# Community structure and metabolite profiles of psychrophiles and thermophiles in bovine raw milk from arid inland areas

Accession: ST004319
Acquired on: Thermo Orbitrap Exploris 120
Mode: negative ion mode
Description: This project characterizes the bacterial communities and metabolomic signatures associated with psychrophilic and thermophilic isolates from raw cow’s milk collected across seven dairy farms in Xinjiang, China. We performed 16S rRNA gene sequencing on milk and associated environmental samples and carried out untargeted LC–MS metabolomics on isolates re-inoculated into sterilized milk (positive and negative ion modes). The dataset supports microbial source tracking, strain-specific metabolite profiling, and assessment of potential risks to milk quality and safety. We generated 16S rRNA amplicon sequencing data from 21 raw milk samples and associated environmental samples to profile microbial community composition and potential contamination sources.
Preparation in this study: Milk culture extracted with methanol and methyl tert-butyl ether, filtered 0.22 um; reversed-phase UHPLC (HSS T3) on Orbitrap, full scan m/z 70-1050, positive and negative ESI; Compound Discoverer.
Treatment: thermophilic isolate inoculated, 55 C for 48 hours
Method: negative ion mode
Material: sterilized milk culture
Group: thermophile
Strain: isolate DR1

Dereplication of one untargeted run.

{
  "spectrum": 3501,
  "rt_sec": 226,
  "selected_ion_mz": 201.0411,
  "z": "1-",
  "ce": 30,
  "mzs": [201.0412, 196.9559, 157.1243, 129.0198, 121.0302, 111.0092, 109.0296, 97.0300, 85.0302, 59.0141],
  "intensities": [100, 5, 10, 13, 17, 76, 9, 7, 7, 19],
  "annotation": ["C8H9O6- (precursor)", "", "", "C5H5O4- loss of C3H4O2", "C7H5O2- loss of CH4O4", "C5H3O3- loss of C3H6O3", "C6H5O2- loss of C2H4O4", "C5H5O2-", "C4H5O2-", "C2H3O2-"]
}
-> Composition C8H9O6-; not identified further.

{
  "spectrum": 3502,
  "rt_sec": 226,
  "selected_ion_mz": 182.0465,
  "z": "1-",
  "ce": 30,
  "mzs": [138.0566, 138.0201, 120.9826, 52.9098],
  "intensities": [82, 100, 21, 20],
  "annotation": ["C7H8NO2- loss of CO2", "C6H4NO3- loss of C2H4O", "", ""]
}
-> C8H8NO4-; most likely C8H9NO4 as [M-H]-. No structure assigned.
Possible structures for C8H9NO4 [M-H]- (probability): Dihydroxyphenylglycine, NC(C(=O)O)c1cc(O)cc(O)c1, p=0.30 | none of these, p=0.70

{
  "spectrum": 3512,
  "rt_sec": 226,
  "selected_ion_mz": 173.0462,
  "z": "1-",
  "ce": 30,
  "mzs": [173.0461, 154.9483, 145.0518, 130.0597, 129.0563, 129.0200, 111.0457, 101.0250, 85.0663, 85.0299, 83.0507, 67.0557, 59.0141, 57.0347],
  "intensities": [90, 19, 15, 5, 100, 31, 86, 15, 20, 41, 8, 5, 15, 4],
  "annotation": ["C7H9O5- (precursor)", "", "C6H9O4- loss of CO", "", "C6H9O3- loss of CO2", "C5H5O4- loss of C2H4O", "C6H7O2- loss of CH2O3", "C4H5O3- loss of C3H4O2", "C5H9O- loss of C2O4", "C4H5O2- loss of C3H4O3", "C5H7O- loss of C2H2O4", "C5H7-", "C2H3O2-", "C3H5O-"]
}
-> Composition C7H9O5-; not identified further.

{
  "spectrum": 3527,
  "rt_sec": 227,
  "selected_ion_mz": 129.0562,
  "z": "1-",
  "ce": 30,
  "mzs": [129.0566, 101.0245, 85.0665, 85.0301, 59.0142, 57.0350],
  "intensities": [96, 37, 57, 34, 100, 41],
  "annotation": ["C6H9O3- (precursor)", "C4H5O3- loss of C2H4", "C5H9O- loss of CO2", "C4H5O2- loss of C2H4O", "C2H3O2- loss of C4H6O", "C3H5O- loss of C3H4O2"]
}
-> Composition C6H9O3-; not identified further.

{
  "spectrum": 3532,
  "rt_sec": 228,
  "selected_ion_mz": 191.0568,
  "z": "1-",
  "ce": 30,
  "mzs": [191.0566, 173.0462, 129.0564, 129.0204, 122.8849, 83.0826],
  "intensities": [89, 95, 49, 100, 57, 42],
  "annotation": ["C7H11O6- (precursor)", "C7H9O5- loss of H2O", "C6H9O3- loss of CH2O3", "C5H5O4- loss of C2H6O2", "", ""]
}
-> Composition C7H11O6-; not identified further.

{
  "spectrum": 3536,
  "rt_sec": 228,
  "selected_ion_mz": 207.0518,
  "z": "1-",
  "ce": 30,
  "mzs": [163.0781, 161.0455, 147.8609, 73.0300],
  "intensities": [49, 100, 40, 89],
  "annotation": ["", "C6H9O5- loss of CH2O2", "", "C3H5O2-"]
}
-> Composition C7H11O7-; not identified further.

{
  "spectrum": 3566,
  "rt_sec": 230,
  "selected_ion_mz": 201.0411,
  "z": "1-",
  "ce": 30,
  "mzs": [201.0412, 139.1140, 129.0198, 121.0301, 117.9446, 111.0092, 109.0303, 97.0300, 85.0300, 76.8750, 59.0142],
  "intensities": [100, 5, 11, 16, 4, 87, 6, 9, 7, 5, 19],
  "annotation": ["C8H9O6- (precursor)", "", "C5H5O4- loss of C3H4O2", "C7H5O2- loss of CH4O4", "", "C5H3O3- loss of C3H6O3", "C6H5O2- loss of C2H4O4", "C5H5O2-", "C4H5O2-", "", "C2H3O2-"]
}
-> Composition C8H9O6-; not identified further.

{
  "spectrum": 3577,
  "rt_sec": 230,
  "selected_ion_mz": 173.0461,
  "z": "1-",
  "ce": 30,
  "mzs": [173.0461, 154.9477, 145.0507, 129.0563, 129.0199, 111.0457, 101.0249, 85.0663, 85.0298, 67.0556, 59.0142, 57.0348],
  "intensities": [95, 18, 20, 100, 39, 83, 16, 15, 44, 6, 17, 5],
  "annotation": ["C7H9O5- (precursor)", "", "", "C6H9O3- loss of CO2", "C5H5O4- loss of C2H4O", "C6H7O2- loss of CH2O3", "C4H5O3- loss of C3H4O2", "", "C4H5O2- loss of C3H4O3", "C5H7-", "C2H3O2-", "C3H5O-"]
}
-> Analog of 3-Hydroxyglutaric acid (O=C(O)CC(O)CC(=O)O); mass difference +26.0157, +C2H2. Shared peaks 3, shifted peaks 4. Formula C7H10O5, [M-H]-. The link is tentative. Co-elutes with 3532, which gives this ion as a fragment: possibly formed in the source.

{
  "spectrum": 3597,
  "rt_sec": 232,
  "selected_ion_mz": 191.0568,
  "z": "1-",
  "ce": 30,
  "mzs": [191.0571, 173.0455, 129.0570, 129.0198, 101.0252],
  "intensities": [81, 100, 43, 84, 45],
  "annotation": ["C7H11O6- (precursor)", "C7H9O5- loss of H2O", "C6H9O3- loss of CH2O3", "C5H5O4- loss of C2H6O2", "C4H5O3- loss of C3H6O3"]
}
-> Composition C7H11O6-; not identified further.

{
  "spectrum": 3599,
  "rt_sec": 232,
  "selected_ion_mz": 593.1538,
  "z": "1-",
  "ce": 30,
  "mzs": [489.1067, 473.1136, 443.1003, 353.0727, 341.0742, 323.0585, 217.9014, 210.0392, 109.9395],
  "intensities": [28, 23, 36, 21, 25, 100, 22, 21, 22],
  "annotation": ["C23H21O12-", "", "C22H19O10-", "C12H17O12-", "C11H17O12-", "C18H11O6-", "", "", ""]
}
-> C27H29O15-; most likely C27H30O15 as [M-H]-. No structure assigned.

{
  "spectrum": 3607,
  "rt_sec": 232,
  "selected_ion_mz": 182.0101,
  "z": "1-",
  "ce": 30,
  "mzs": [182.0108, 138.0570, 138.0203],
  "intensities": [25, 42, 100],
  "annotation": ["C7H4NO5- (precursor)", "", "C6H4NO3- loss of CO2"]
}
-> C7H4NO5-; most likely C7H5NO5 as [M-H]-. No structure assigned.
Possible structures for C7H5NO5 [M-H]- (probability): 4-hydroxy-3-nitrobenzoic acid, O=C(O)c1ccc(O)c([N+](=O)[O-])c1, p=0.16 | 5-Nitrosalicylic acid, O=C(O)c1cc([N+](=O)[O-])ccc1O, p=0.09 | none of these, p=0.75

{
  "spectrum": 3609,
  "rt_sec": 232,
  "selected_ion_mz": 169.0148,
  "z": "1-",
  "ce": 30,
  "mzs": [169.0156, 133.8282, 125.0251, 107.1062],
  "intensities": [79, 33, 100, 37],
  "annotation": ["C7H5O5- (precursor)", "", "C6H5O3- loss of CO2", ""]
}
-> C7H5O5-; most likely C7H6O5 as [M-H]-. No structure assigned.
Possible structures for C7H6O5 [M-H]- (probability): Phloroglucinol carboxylic acid, O=C(O)c1c(O)cc(O)cc1O, p=0.30 | Gallic acid, O=C(O)c1cc(O)c(O)c(O)c1, p=0.14 | 5-hydroxy-2-methyl-4-oxopyran-3-carboxylic acid, Cc1occ(O)c(=O)c1C(=O)O, p=0.04 | none of these, p=0.52

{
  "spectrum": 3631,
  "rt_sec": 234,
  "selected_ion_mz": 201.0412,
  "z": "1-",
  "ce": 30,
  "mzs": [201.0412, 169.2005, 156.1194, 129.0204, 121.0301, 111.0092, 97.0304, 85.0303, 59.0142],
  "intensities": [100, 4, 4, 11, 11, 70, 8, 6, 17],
  "annotation": ["C8H9O6- (precursor)", "", "", "C5H5O4- loss of C3H4O2", "C7H5O2- loss of CH4O4", "C5H3O3- loss of C3H6O3", "C5H5O2-", "C4H5O2-", "C2H3O2-"]
}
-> Composition C8H9O6-; not identified further.

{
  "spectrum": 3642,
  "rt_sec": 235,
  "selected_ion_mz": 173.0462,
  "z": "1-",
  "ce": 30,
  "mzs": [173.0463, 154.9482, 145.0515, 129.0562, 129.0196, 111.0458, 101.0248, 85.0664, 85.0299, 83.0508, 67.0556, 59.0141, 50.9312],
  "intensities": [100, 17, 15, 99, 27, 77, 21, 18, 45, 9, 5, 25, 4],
  "annotation": ["C7H9O5- (precursor)", "", "C6H9O4- loss of CO", "C6H9O3- loss of CO2", "C5H5O4- loss of C2H4O", "C6H7O2- loss of CH2O3", "C4H5O3- loss of C3H4O2", "C5H9O- loss of C2O4", "C4H5O2- loss of C3H4O3", "C5H7O- loss of C2H2O4", "C5H7-", "C2H3O2-", ""]
}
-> Composition C7H9O5-; not identified further.

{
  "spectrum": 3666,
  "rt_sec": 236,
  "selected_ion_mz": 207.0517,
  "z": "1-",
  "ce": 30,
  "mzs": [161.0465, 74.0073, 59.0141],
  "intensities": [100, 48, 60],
  "annotation": ["C6H9O5- loss of CH2O2", "", "C2H3O2-"]
}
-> Composition C7H11O7-; not identified further.

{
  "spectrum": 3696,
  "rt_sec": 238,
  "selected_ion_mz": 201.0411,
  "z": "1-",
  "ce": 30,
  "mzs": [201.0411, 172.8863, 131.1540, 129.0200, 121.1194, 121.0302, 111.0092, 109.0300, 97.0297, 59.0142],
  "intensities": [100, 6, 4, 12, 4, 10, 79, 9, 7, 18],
  "annotation": ["C8H9O6- (precursor)", "", "", "C5H5O4- loss of C3H4O2", "", "C7H5O2- loss of CH4O4", "C5H3O3- loss of C3H6O3", "C6H5O2- loss of C2H4O4", "C5H5O2-", "C2H3O2-"]
}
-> Composition C8H9O6-; not identified further.

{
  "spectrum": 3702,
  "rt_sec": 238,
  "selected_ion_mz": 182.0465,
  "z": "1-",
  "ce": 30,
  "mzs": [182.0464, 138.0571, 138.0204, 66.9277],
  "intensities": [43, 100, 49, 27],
  "annotation": ["C8H8NO4- (precursor)", "C7H8NO2- loss of CO2", "C6H4NO3- loss of C2H4O", ""]
}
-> C8H8NO4-; most likely C8H9NO4 as [M-H]-. No structure assigned.
Possible structures for C8H9NO4 [M-H]- (probability): Dihydroxyphenylglycine, NC(C(=O)O)c1cc(O)cc(O)c1, p=0.37 | none of these, p=0.63

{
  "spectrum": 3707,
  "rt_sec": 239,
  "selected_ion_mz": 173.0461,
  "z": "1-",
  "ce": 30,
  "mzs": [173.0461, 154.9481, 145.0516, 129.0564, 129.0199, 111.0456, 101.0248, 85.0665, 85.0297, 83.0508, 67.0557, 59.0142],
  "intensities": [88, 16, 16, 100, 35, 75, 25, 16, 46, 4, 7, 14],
  "annotation": ["C7H9O5- (precursor)", "", "", "C6H9O3- loss of CO2", "C5H5O4- loss of C2H4O", "C6H7O2- loss of CH2O3", "C4H5O3- loss of C3H4O2", "C5H9O- loss of C2O4", "C4H5O2- loss of C3H4O3", "C5H7O- loss of C2H2O4", "C5H7-", "C2H3O2-"]
}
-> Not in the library, but it fragments like 3-Hydroxyglutaric acid (O=C(O)CC(O)CC(=O)O) offset by +26.0157 = +C2H2. 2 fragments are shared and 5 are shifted. Formula C7H10O5, [M-H]-. The scaffold is a hypothesis.

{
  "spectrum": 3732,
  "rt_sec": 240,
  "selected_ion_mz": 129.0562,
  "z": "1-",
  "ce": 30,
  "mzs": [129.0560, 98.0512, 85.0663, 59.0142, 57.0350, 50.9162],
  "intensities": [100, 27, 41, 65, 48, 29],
  "annotation": ["C6H9O3- (precursor)", "", "C5H9O- loss of CO2", "C2H3O2- loss of C4H6O", "C3H5O- loss of C3H4O2", ""]
}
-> Composition C6H9O3-; not identified further.

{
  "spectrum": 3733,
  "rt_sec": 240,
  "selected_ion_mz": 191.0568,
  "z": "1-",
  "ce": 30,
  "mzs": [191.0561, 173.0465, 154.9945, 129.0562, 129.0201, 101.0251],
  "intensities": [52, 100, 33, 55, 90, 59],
  "annotation": ["C7H11O6- (precursor)", "C7H9O5- loss of H2O", "", "C6H9O3- loss of CH2O3", "C5H5O4- loss of C2H6O2", "C4H5O3- loss of C3H6O3"]
}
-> Composition C7H11O6-; not identified further.

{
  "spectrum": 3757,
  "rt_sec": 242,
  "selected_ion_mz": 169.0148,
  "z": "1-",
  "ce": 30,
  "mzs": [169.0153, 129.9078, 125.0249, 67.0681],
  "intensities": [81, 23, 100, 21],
  "annotation": ["C7H5O5- (precursor)", "", "C6H5O3- loss of CO2", ""]
}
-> C7H5O5-; most likely C7H6O5 as [M-H]-. No structure assigned.
Possible structures for C7H6O5 [M-H]- (probability): Phloroglucinol carboxylic acid, O=C(O)c1c(O)cc(O)cc1O, p=0.30 | Gallic acid, O=C(O)c1cc(O)c(O)c(O)c1, p=0.11 | 2-methyl-4,6-dioxopyran-3-carboxylic acid, CC1=C(C(=O)O)C(=O)CC(=O)O1, p=0.03 | none of these, p=0.56

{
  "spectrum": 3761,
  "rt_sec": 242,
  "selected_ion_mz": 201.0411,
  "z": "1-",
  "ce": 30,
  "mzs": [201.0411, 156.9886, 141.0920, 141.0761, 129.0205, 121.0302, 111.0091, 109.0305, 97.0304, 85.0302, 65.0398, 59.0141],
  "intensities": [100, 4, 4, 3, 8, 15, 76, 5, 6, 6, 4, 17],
  "annotation": ["C8H9O6- (precursor)", "", "", "", "C5H5O4- loss of C3H4O2", "C7H5O2- loss of CH4O4", "C5H3O3- loss of C3H6O3", "C6H5O2- loss of C2H4O4", "C5H5O2-", "C4H5O2-", "C5H5-", "C2H3O2-"]
}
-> Composition C8H9O6-; not identified further.

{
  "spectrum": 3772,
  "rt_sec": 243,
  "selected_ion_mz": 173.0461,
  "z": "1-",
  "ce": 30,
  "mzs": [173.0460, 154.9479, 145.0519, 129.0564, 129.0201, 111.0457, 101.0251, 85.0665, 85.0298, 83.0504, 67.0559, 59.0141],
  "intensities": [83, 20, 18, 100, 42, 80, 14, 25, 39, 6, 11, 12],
  "annotation": ["C7H9O5- (precursor)", "", "", "C6H9O3- loss of CO2", "C5H5O4- loss of C2H4O", "C6H7O2- loss of CH2O3", "C4H5O3- loss of C3H4O2", "", "C4H5O2- loss of C3H4O3", "C5H7O- loss of C2H2O4", "C5H7-", "C2H3O2-"]
}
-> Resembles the [M-H]- spectrum of 3-Hydroxyglutaric acid (O=C(O)CC(O)CC(=O)O, m/z 147.0299); the precursor differs by +C2H2. 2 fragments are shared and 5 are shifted. Likely C7H10O5, observed as [M-H]-. The formula is firmer than the structure. Co-elutes with 3733, which gives this ion as a fragment: possibly formed in the source.

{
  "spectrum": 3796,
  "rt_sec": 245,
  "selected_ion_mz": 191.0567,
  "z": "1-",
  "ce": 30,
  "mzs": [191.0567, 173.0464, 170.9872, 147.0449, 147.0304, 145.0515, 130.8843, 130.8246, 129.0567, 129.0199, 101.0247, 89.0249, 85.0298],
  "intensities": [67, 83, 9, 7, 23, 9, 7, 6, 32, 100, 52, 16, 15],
  "annotation": ["C7H11O6- (precursor)", "C7H9O5- loss of H2O", "", "", "C5H7O5- loss of C2H4O", "C6H9O4- loss of CH2O2", "", "", "C6H9O3- loss of CH2O3", "C5H5O4- loss of C2H6O2", "C4H5O3- loss of C3H6O3", "C3H5O3-", "C4H5O2-"]
}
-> Composition C7H11O6-; not identified further.

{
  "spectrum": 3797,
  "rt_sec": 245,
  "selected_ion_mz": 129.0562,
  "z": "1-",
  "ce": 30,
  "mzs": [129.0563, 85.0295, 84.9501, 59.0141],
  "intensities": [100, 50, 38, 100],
  "annotation": ["C6H9O3- (precursor)", "C4H5O2- loss of C2H4O", "", "C2H3O2- loss of C4H6O"]
}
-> Composition C6H9O3-; not identified further.
